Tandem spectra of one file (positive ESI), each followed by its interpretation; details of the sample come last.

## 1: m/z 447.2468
55.0546 8 C4H7+
60.0447 16 C2H6NO+
70.0652 6 C4H8N+
72.0810 100 C4H10N+
84.0447 9 C4H6NO+
86.0967 39 C5H12N+
102.0552 19 C4H8NO2+
132.1023 17 C6H14NO2+
173.1287 7 C8H17N2O2+
201.1240 31 C9H17N2O3+
219.1345 36 C9H19N2O4+
229.1189 33 C10H17N2O4+
316.1501 7 C13H22N3O6+
429.2356 6 C19H33N4O7+ (loss of H2O)
Result: Likely formula C19H34N4O8 ([M+H]+, ion C19H35N4O8+). RT = 3.6 min.
Possible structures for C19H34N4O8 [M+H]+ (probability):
CC(C)CC(NC(=O)C(CO)NC(=O)C(CCC(=O)O)NC(=O)C(N)C(C)C)C(=O)O (in silico): 0.19
none of these: 0.81

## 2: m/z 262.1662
67.0545 24 C5H7+
81.0701 40 C6H9+
88.0395 16 C3H6NO2+
95.0859 15 C7H11+
109.1016 47 C8H13+
123.1173 77 C9H15+
138.1282 13 C9H16N+
166.1236 24 C10H16NO+ (loss of C2H8O4)
169.1229 13 C10H17O2+ (loss of C2H7NO3)
182.1548 21 C11H20NO+ (loss of CH4O4)
184.1338 100 C10H18NO2+ (loss of C2H6O3)
226.1452 30 C12H20NO3+ (loss of 2 H2O)
244.1554 20 C12H22NO4+ (loss of H2O)
262.1660 85 C12H24NO5+ (precursor)
Result: Likely formula C12H23NO5 ([M+H]+, ion C12H24NO5+). RT = 3.6 min

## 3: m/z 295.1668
86.0966 7 C5H12N+
91.0545 20 C7H7+
119.0495 15 C8H7O+
136.0762 100 C8H10NO+
295.1663 8 C15H23N2O4+ (precursor)
Result: [M+H]+ of C15H22N2O4: H-Tyr-Leu-OH, CC(C)CC(NC(=O)C(N)Cc1ccc(O)cc1)C(=O)O, or an isomer much like it. RT = 3.6 min.
Possible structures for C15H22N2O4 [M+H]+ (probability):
H-Tyr-Leu-OH, CC(C)CC(NC(=O)C(N)Cc1ccc(O)cc1)C(=O)O: 0.40
H-Tyr-Ile-OH, CCC(C)C(NC(=O)C(N)Cc1ccc(O)cc1)C(=O)O: 0.09
none of these: 0.51

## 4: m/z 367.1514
56.0499 12 C3H6N+
70.0653 11 C4H8N+
84.0810 86 C5H10N+
86.0967 46 C5H12N+
157.1339 15 C8H17N2O+
182.0822 16 C9H12NO3+
257.1295 10 C15H17N2O2+
258.1131 72 C15H16NO3+
275.1390 18 C15H19N2O3+ (loss of C2H4O4)
286.1086 12 C16H16NO4+ (loss of CH7NO3)
303.1345 100 C16H19N2O4+ (loss of CH2O2 + H2O)
321.1455 56 C16H21N2O5+ (loss of CH2O2)
349.1384 18 C17H21N2O6+ (loss of H2O)
367.1488 34 C17H23N2O7+ (precursor)
Result: Likely formula C17H22N2O7 ([M+H]+, ion C17H23N2O7+). RT = 3.6 min

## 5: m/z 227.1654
81.0703 13 C6H9+
95.0495 100 C6H7O+
97.0652 31 C6H9O+
99.0445 28 C5H7O2+
107.0859 14 C8H11+
109.0650 16 C7H9O+
115.0758 65 C6H11O2+
121.1016 12 C9H13+
133.1016 30 C10H13+ (loss of C3H10O3)
153.0916 32 C9H13O2+ (loss of C4H10O)
191.1073 24
191.1436 15 C13H19O+ (loss of 2 H2O)
209.1539 17 C13H21O2+ (loss of H2O)
227.1615 14
Result: Likely formula C13H22O3 ([M+H]+, ion C13H23O3+). RT = 3.7 min

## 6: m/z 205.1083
67.0546 6 C5H7+
79.0546 21 C6H7+
81.0702 45 C6H9+
95.0859 56 C7H11+
105.0703 12 C8H9+
109.0656 5 C7H9O+ (loss of C2H8O4)
110.0684 5
123.0809 100 C8H11O+ (loss of CH6O4)
133.0656 7 C9H9O+ (loss of H8O4)
141.0918 10 C8H13O2+ (loss of CH2O2 + H2O)
149.0238 10
151.0759 73 C9H11O2+ (loss of 3 H2O)
169.0867 12 C9H13O3+ (loss of 2 H2O)
187.0972 8 C9H15O4+ (loss of H2O)
Result: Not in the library, but it fragments like Hydroxysebacic acid (O=C(O)CCCCCCC(O)CC(=O)O) offset by -14.0157 = -CH2. Ion C9H17O5+, neutral C9H16O5. The scaffold is a hypothesis. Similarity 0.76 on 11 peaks. RT = 3.7 min

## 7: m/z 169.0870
67.0546 9 C5H7+
69.0337 5 C4H5O+
79.0544 30 C6H7+ (loss of C3H6O3)
81.0701 70 C6H9+ (loss of C3H4O3)
95.0857 34 C7H11+ (loss of C2H2O3)
105.0701 10 C8H9+ (loss of CH2O2 + H2O)
109.0651 98 C7H9O+ (loss of C2H4O2)
111.0444 19 C6H7O2+ (loss of C3H6O)
123.0808 100 C8H11O+ (loss of CH2O2)
133.0654 6 C9H9O+ (loss of 2 H2O)
141.0551 8
141.0914 6 C8H13O2+ (loss of CO)
151.0756 19 C9H11O2+ (loss of H2O)
169.0866 8 C9H13O3+ (precursor)
Result: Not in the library, but it fragments like Terrein (CCCC1CC(=O)C(=O)C1=O) offset by +14.0157 = +CH2. That gives C9H12O3 ([M+H]+). Likely change: one more CH2 (methylated form or homolog). The formula is firmer than the structure. RT = 3.7 min

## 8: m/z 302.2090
55.0547 6 C4H7+
72.0810 100 C4H10N+
86.0966 23 C5H12N+
132.1022 9 C6H14NO2+
143.1183 67 C7H15N2O+
157.1342 5 C8H17N2O+
171.1133 42 C8H15N2O2+
Result: Likely formula C14H27N3O4 ([M+H]+, ion C14H28N3O4+). RT = 3.8 min.
Possible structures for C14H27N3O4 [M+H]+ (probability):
Ala-Val-Ile, CCC(C)C(NC(=O)C(NC(=O)C(C)N)C(C)C)C(=O)O: 0.18
Ala-Val-Leu, CC(C)CC(NC(=O)C(NC(=O)C(C)N)C(C)C)C(=O)O: 0.12
none of these: 0.70

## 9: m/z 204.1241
79.0544 4 C6H7+
81.0701 27 C6H9+
86.0964 4
95.0858 3
99.0807 5 C6H11O+
109.0651 100 C7H9O+ (loss of C2H9NO3)
111.0446 8 C6H7O2+ (loss of C3H11NO2)
123.0808 35 C8H11O+ (loss of CH7NO3)
127.0757 7 C7H11O2+ (loss of C2H7NO2)
141.0914 14 C8H13O2+ (loss of CH5NO2)
144.1384 3
151.0751 4
169.0864 67 C9H13O3+ (loss of H2O + NH3)
187.0977 10 C9H15O4+ (loss of NH3)
Result: Likely formula C9H14O4 ([M+NH4]+, ion C9H18NO4+). Likely class: Lactones. RT = 3.8 min.
Possible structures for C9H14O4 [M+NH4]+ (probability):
3-(2,2-dimethyl-5-oxooxolan-3-yl)propanoic acid, CC1(C)OC(=O)CC1CCC(=O)O: 0.06
3-hydroxy-5,5-dimethyl-3-(2-oxopropyl)oxolan-2-one, CC(=O)CC1(O)CC(C)(C)OC1=O: 0.04
none of these: 0.90

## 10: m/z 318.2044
55.0546 9 C4H7+
60.0447 22 C2H6NO+
72.0810 82 C4H10N+
84.0809 7 C5H10N+
86.0966 26 C5H12N+
87.0556 12 C3H7N2O+
107.0493 4 C7H7O+
114.0916 15 C6H12NO+
132.1025 11 C6H14NO2+
133.1014 5 C10H13+
159.1132 100 C7H15N2O2+
173.1291 10 C8H17N2O2+
187.1083 57 C8H15N2O3+
219.1346 13 C9H19N2O4+ (loss of C5H9NO)
Result: Likely formula C14H27N3O5 ([M+H]+, ion C14H28N3O5+). Likely class: Carboxylic acids and derivatives. RT = 3.8 min.
Possible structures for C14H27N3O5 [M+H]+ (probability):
Ser-Val-Leu, CC(C)CC(NC(=O)C(NC(=O)C(N)CO)C(C)C)C(=O)O: 0.15
Ser-Val-Ile, CCC(C)C(NC(=O)C(NC(=O)C(N)CO)C(C)C)C(=O)O: 0.12
none of these: 0.73

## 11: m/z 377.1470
53.0390 2 C4H5+
57.0339 9 C3H5O+
61.0288 4 C2H5O2+
69.0338 14 C4H5O+
71.0129 3 C3H3O2+
71.0494 3 C4H7O+
81.0337 4 C5H5O+
99.0443 5 C5H7O2+
172.0874 29 C10H10N3+
198.0667 7 C11H8N3O+
200.0822 5 C11H10N3O+
216.0772 13 C11H10N3O2+
243.0882 63
377.1462 100 C17H21N4O6+ (precursor)
Result: Putatively Riboflavin (C17H20N4O6, [M+H]+): OCC(O)C(O)C(O)Cn1c2nc(=O)nc(O)c-2nc2cc(C)c(C)cc21 Stereochemistry is not determined. RT = 3.8 min

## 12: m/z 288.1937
55.0546 7 C4H7+
67.0544 3
72.0810 100 C4H10N+
79.0545 4
86.0966 29 C5H12N+
102.0914 3
107.0494 7 C7H7O+
122.0967 5 C8H12N+
123.1171 3
129.1026 70 C6H13N2O+
132.1023 17 C6H14NO2+
157.0976 29 C7H13N2O2+
182.1178 5 C10H16NO2+
189.1239 9 C8H17N2O3+ (loss of C5H9NO)
Result: Likely formula C13H25N3O4 ([M+H]+, ion C13H26N3O4+). RT = 3.8 min.
Possible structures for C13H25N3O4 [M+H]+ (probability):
Gly-Val-Leu, CC(C)CC(NC(=O)C(NC(=O)CN)C(C)C)C(=O)O: 0.32
Gly-Val-Ile, CCC(C)C(NC(=O)C(NC(=O)CN)C(C)C)C(=O)O: 0.07
none of these: 0.61

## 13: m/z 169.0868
69.0338 7 C4H5O+
79.0543 14 C6H7+ (loss of C3H6O3)
81.0701 58 C6H9+ (loss of C3H4O3)
95.0496 3
95.0857 14 C7H11+ (loss of C2H2O3)
99.0807 6 C6H11O+ (loss of C3H2O2)
105.0704 5 C8H9+ (loss of CH2O2 + H2O)
109.0651 100 C7H9O+ (loss of C2H4O2)
111.0443 31 C6H7O2+ (loss of C3H6O)
123.0808 58 C8H11O+ (loss of CH2O2)
127.0758 15 C7H11O2+ (loss of C2H2O)
141.0909 6 C8H13O2+ (loss of CO)
151.0758 7 C9H11O2+ (loss of H2O)
169.0870 9 C9H13O3+ (precursor)
Result: Composition C9H13O3+; not identified further. RT = 3.8 min

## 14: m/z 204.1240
72.0810 5
79.0545 6 C6H7+
81.0700 28 C6H9+
83.0495 5 C5H7O+
95.0857 5 C7H11+
99.0807 4 C6H11O+
109.0651 100 C7H9O+ (loss of C2H9NO3)
111.0442 6 C6H7O2+ (loss of C3H11NO2)
123.0808 33 C8H11O+ (loss of CH7NO3)
127.0760 6 C7H11O2+ (loss of C2H7NO2)
141.0912 8 C8H13O2+ (loss of CH5NO2)
151.0758 6 C9H11O2+ (loss of 2 H2O + NH3)
169.0864 66 C9H13O3+ (loss of H2O + NH3)
187.0967 11 C9H15O4+ (loss of NH3)
Result: Likely formula C9H14O4 ([M+NH4]+, ion C9H18NO4+). RT = 3.9 min.
Possible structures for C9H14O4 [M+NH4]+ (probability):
3-(2,2-dimethyl-5-oxooxolan-3-yl)propanoic acid, CC1(C)OC(=O)CC1CCC(=O)O: 0.06
3-hydroxy-5,5-dimethyl-3-(2-oxopropyl)oxolan-2-one, CC(=O)CC1(O)CC(C)(C)OC1=O: 0.04
none of these: 0.90

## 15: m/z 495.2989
58.0655 5 C3H8N+
72.0810 4 C4H10N+
84.0810 26 C5H10N+
98.0969 5 C6H12N+
100.0759 18 C5H10NO+
112.1124 26 C7H14N+
113.0711 5 C5H9N2O+
155.1184 15 C8H15N2O+
213.0916 6 C14H13O2+
225.0916 20 C15H13O2+
253.0866 10 C16H13O3+
271.0972 6
466.2719 7 C27H36N3O4+ (loss of CH3N)
495.2977 100 C28H39N4O4+ (precursor)
Result: Likely formula C28H38N4O4 ([M+H]+, ion C28H39N4O4+). Likely class: Macrolactams. RT = 3.9 min.
Possible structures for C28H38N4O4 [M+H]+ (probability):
O=C1CC2NCCCNCCCCN(CCCN1)C(=O)CCc1ccc(O)c(c1)Oc1ccc2cc1 (in silico): 0.17
O=C1CC2NCCCNCCCCN(CCCN1)C(=O)C(Cc1ccc(O)cc1)c1cc2ccc1O (in silico): 0.03
none of these: 0.80

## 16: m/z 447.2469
55.0547 8 C4H7+
70.0654 6 C4H8N+
72.0810 100 C4H10N+
74.0603 18 C3H8NO+
84.0810 11 C5H10N+
86.0967 15 C5H12N+
101.0716 5 C4H9N2O+
129.0663 10 C5H9N2O2+
171.0772 11 C7H11N2O3+
187.1088 5 C8H15N2O3+
189.0874 8 C7H13N2O4+
217.0825 25 C8H13N2O5+
231.1706 15 C11H23N2O3+
316.1515 12 C13H22N3O6+
Result: Likely formula C19H34N4O8 ([M+H]+, ion C19H35N4O8+). RT = 3.9 min

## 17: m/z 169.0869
69.0337 19 C4H5O+
79.0544 11 C6H7+ (loss of C3H6O3)
81.0701 53 C6H9+ (loss of C3H4O3)
85.0649 8 C5H9O+ (loss of C4H4O2)
95.0857 11 C7H11+ (loss of C2H2O3)
99.0806 8 C6H11O+ (loss of C3H2O2)
107.0855 5 C8H11+ (loss of CH2O3)
109.0651 100 C7H9O+ (loss of C2H4O2)
111.0444 56 C6H7O2+ (loss of C3H6O)
123.0808 69 C8H11O+ (loss of CH2O2)
127.0757 31 C7H11O2+ (loss of C2H2O)
141.0914 12 C8H13O2+ (loss of CO)
151.0751 12 C9H11O2+ (loss of H2O)
169.0864 33 C9H13O3+ (precursor)
Result: Composition C9H13O3+; not identified further. RT = 3.9 min

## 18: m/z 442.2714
70.0654 7 C4H8N+
72.0810 75 C4H10N+
84.0809 9 C5H10N+
86.0967 5 C5H12N+
100.0762 5 C5H10NO+
107.0495 68 C7H7O+
112.1125 7 C7H14N+
149.0603 10 C9H9O2+
205.1340 20 C12H17N2O+
206.1182 100 C12H16NO2+
220.1344 5 C13H18NO2+
276.2082 6 C16H26N3O+
277.1916 5 C16H25N2O2+
442.2707 99 C25H36N3O4+ (precursor)
Result: Likely formula C25H35N3O4 ([M+H]+, ion C25H36N3O4+). Likely class: Phenols. RT = 3.9 min.
Possible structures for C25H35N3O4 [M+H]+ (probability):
NCCCCN(CCCNC(=O)CCc1ccc(O)cc1)C(=O)CCc1ccc(O)cc1 (in silico): 0.17
O=C(CCc1ccc(O)cc1)NCCCCNCCCNC(=O)CCc1ccc(O)cc1 (in silico): 0.03
none of these: 0.80

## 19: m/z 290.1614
81.0701 21 C6H9+
86.0602 30
101.0601 34 C5H9O2+
109.0652 48 C7H9O+
111.0443 30 C6H7O2+
121.1012 23 C9H13+
123.0810 28 C8H11O+
127.0757 38 C7H11O2+
139.1118 19 C9H15O+
169.0864 100 C9H13O3+
185.1174 18 C10H17O3+
227.1267 27 C12H19O4+ (loss of CH5NO2)
273.1339 18 C13H21O6+ (loss of NH3)
290.1598 22 C13H24NO6+ (precursor)
Result: Composition C13H24NO6+; not identified further. RT = 4.0 min

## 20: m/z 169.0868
67.0546 6 C5H7+
69.0338 19 C4H5O+
79.0545 14 C6H7+ (loss of C3H6O3)
81.0701 52 C6H9+ (loss of C3H4O3)
85.0652 9 C5H9O+ (loss of C4H4O2)
95.0496 7 C6H7O+ (loss of C3H6O2)
95.0859 10 C7H11+ (loss of C2H2O3)
99.0809 12 C6H11O+ (loss of C3H2O2)
109.0652 100 C7H9O+ (loss of C2H4O2)
111.0444 58 C6H7O2+ (loss of C3H6O)
123.0808 62 C8H11O+ (loss of CH2O2)
127.0759 30 C7H11O2+ (loss of C2H2O)
151.0761 13 C9H11O2+ (loss of H2O)
169.0869 27 C9H13O3+ (precursor)
Result: Composition C9H13O3+; not identified further. RT = 4.0 min

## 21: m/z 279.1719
69.0701 11 C5H9+
86.0966 100 C5H12N+
120.0812 24 C8H10N+
149.0238 17 C8H5O3+
166.0867 5 C9H12NO2+
201.0469 6
219.0574 8
279.1710 6 C15H23N2O3+ (precursor)
Result: Likely formula C15H22N2O3 ([M+H]+, ion C15H23N2O3+). RT = 4.0 min.
Possible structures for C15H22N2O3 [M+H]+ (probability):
H-Ile-Phe, CCC(C)C(N)C(=O)NC(Cc1ccccc1)C(=O)O: 0.17
H-Leu-Phe-OH, CC(C)CC(N)C(=O)NC(Cc1ccccc1)C(=O)O: 0.06
none of these: 0.77

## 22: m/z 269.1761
81.0701 34 C6H9+
93.0702 29 C7H9+
95.0858 30 C7H11+
105.0701 23 C8H9+
107.0859 32 C8H11+
119.0860 16 C9H11+
133.1017 25 C10H13+
135.0808 21 C9H11O+
151.1121 17 C10H15O+
173.1329 16 C13H17+ (loss of C2H8O4)
179.1073 18
233.1544 43 C15H21O2+ (loss of 2 H2O)
251.1646 37 C15H23O3+ (loss of H2O)
269.1754 100 C15H25O4+ (precursor)
Result: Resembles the [M+H-H2O]+ spectrum of FA 18:2;O3 (m/z 311.2217); the precursor differs by -C3H6. That gives C15H25O4+. Treat the relationship as a lead only. RT = 4.0 min

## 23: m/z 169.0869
67.0545 11 C5H7+
69.0337 14 C4H5O+
79.0543 19 C6H7+ (loss of C3H6O3)
81.0701 71 C6H9+ (loss of C3H4O3)
85.0650 9 C5H9O+ (loss of C4H4O2)
95.0858 28 C7H11+ (loss of C2H2O3)
99.0807 9 C6H11O+ (loss of C3H2O2)
109.0652 100 C7H9O+ (loss of C2H4O2)
111.0444 62 C6H7O2+ (loss of C3H6O)
111.0809 14 C7H11O+ (loss of C2H2O2)
123.0808 85 C8H11O+ (loss of CH2O2)
127.0756 32 C7H11O2+ (loss of C2H2O)
151.0755 16 C9H11O2+ (loss of H2O)
169.0866 28 C9H13O3+ (precursor)
Result: Composition C9H13O3+; not identified further. RT = 4.0 min

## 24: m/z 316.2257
69.0701 4
86.0966 100 C5H12N+
132.1024 4 C6H14NO2+
157.1340 54 C8H17N2O+
185.1290 29 C9H17N2O2+
Result: Likely formula C15H29N3O4 ([M+H]+, ion C15H30N3O4+). RT = 4.1 min

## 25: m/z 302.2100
69.0701 7 C5H9+
75.0555 15 C2H7N2O+
86.0966 100 C5H12N+
132.1022 10 C6H14NO2+
143.1183 76 C7H15N2O+
171.1132 25 C8H15N2O2+
238.1804 6
256.1912 11
Result: Likely formula C14H27N3O4 ([M+H]+, ion C14H28N3O4+). RT = 4.1 min.
Possible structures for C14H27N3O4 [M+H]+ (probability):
Gly-Ile-Ile, CCC(C)C(NC(=O)C(NC(=O)CN)C(C)CC)C(=O)O: 0.17
Gly-Leu-Ile, CCC(C)C(NC(=O)C(CC(C)C)NC(=O)CN)C(=O)O: 0.05
Gly-Ile-Leu, CCC(C)C(NC(=O)CN)C(=O)NC(CC(C)C)C(=O)O: 0.04
none of these: 0.74

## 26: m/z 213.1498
55.0547 45 C4H7+
67.0546 49 C5H7+
71.0494 51 C4H7O+
81.0702 76 C6H9+
83.0493 50 C5H7O+
83.0857 37 C6H11+
93.0702 60 C7H9+
95.0857 39 C7H11+
97.0651 66 C6H9O+
97.1015 37 C7H13+
107.0860 63 C8H11+
109.0651 46 C7H9O+
195.1386 71 C12H19O2+ (loss of H2O)
213.1489 100 C12H21O3+ (precursor)
Result: The ion is best explained as C12H21O3+. RT = 4.1 min

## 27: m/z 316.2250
69.0701 6 C5H9+
86.0967 100 C5H12N+
132.1025 9 C6H14NO2+
157.1341 39 C8H17N2O+
185.1292 30 C9H17N2O2+
203.1409 9 C9H19N2O3+
Result: Likely formula C15H29N3O4 ([M+H]+, ion C15H30N3O4+). RT = 4.1 min

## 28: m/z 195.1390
67.0546 43 C5H7+
79.0545 34 C6H7+
81.0701 100 C6H9+
83.0494 43 C5H7O+
89.0600 23
91.0546 17 C7H7+
93.0702 46 C7H9+
95.0859 44 C7H11+
97.0652 22 C6H9O+ (loss of C6H10O)
107.0857 22 C8H11+ (loss of C4H8O2)
135.1173 33 C10H15+ (loss of C2H4O2)
149.1329 22 C11H17+ (loss of CH2O2)
159.1172 19 C12H15+ (loss of 2 H2O)
195.1387 21 C12H19O2+ (precursor)
Result: Composition C12H19O2+; not identified further. RT = 4.2 min

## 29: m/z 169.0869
67.0544 4
69.0339 11 C4H5O+
79.0545 13 C6H7+ (loss of C3H6O3)
81.0701 50 C6H9+ (loss of C3H4O3)
85.0650 4
95.0858 6 C7H11+ (loss of C2H2O3)
99.0809 4 C6H11O+ (loss of C3H2O2)
109.0652 100 C7H9O+ (loss of C2H4O2)
111.0444 31 C6H7O2+ (loss of C3H6O)
111.0807 4 C7H11O+ (loss of C2H2O2)
123.0808 38 C8H11O+ (loss of CH2O2)
127.0758 18 C7H11O2+ (loss of C2H2O)
151.0757 4 C9H11O2+ (loss of H2O)
169.0868 18 C9H13O3+ (precursor)
Result: Composition C9H13O3+; not identified further. RT = 4.2 min

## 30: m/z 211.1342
55.0546 49 C4H7+
79.0545 49 C6H7+
81.0337 100 C5H5O+
81.0702 51 C6H9+
83.0493 60 C5H7O+
83.0858 42 C6H11+
91.0545 49 C7H7+
95.0495 41 C6H7O+
105.0703 36 C8H9+
109.0650 33 C7H9O+
119.0859 33 C9H11+ (loss of C3H8O3)
175.1127 31 C12H15O+ (loss of 2 H2O)
193.1231 66 C12H17O2+ (loss of H2O)
211.1315 48 C12H19O3+ (precursor)
Result: Composition C12H19O3+; not identified further. RT = 4.2 min

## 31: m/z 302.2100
86.0966 100 C5H12N+
98.0602 4
132.1022 13 C6H14NO2+
143.1183 68 C7H15N2O+
171.1133 27 C8H15N2O2+
186.1495 4
256.1168 3
Result: Likely formula C14H27N3O4 ([M+H]+, ion C14H28N3O4+). RT = 4.2 min.
Possible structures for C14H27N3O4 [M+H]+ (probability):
Gly-Ile-Ile, CCC(C)C(NC(=O)C(NC(=O)CN)C(C)CC)C(=O)O: 0.17
Gly-Leu-Ile, CCC(C)C(NC(=O)C(CC(C)C)NC(=O)CN)C(=O)O: 0.05
Gly-Ile-Leu, CCC(C)C(NC(=O)CN)C(=O)NC(CC(C)C)C(=O)O: 0.04
none of these: 0.74

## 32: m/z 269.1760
67.0545 10 C5H7+
81.0702 22 C6H9+
93.0702 14 C7H9+
95.0858 24 C7H11+
105.0702 12 C8H9+
107.0495 15 C7H7O+
107.0859 14 C8H11+
109.1018 12 C8H13+
133.1015 16 C10H13+
135.0809 18 C9H11O+
179.1072 20
197.1180 17
233.1543 14 C15H21O2+ (loss of 2 H2O)
269.1753 100 C15H25O4+ (precursor)
Result: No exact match. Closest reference: FA 18:2;O3 ([M+H-H2O]+ 311.2217), shifted by -42.0470 (-C3H6). That gives C15H25O4+. The link is tentative. RT = 4.2 min

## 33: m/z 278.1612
55.0546 12 C4H7+
57.0339 14 C3H5O+
69.0702 18 C5H9+
81.0700 15 C6H9+
97.0651 93 C6H9O+
101.0600 13 C5H9O2+
109.0649 10 C7H9O+
115.0758 100 C6H11O2+
123.0811 12 C8H11O+
125.0601 24 C7H9O2+
143.0707 11 C7H11O3+
179.1067 9 C11H15O2+ (loss of CH9NO4)
197.1180 17 C11H17O3+ (loss of CH7NO3)
243.1236 25 C12H19O5+ (loss of H2O + NH3)
Result: Likely formula C12H20O6 ([M+NH4]+, ion C12H24NO6+). RT = 4.2 min

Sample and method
Organism or sample type: Mus musculus
Instrument: Q Exactive
Project: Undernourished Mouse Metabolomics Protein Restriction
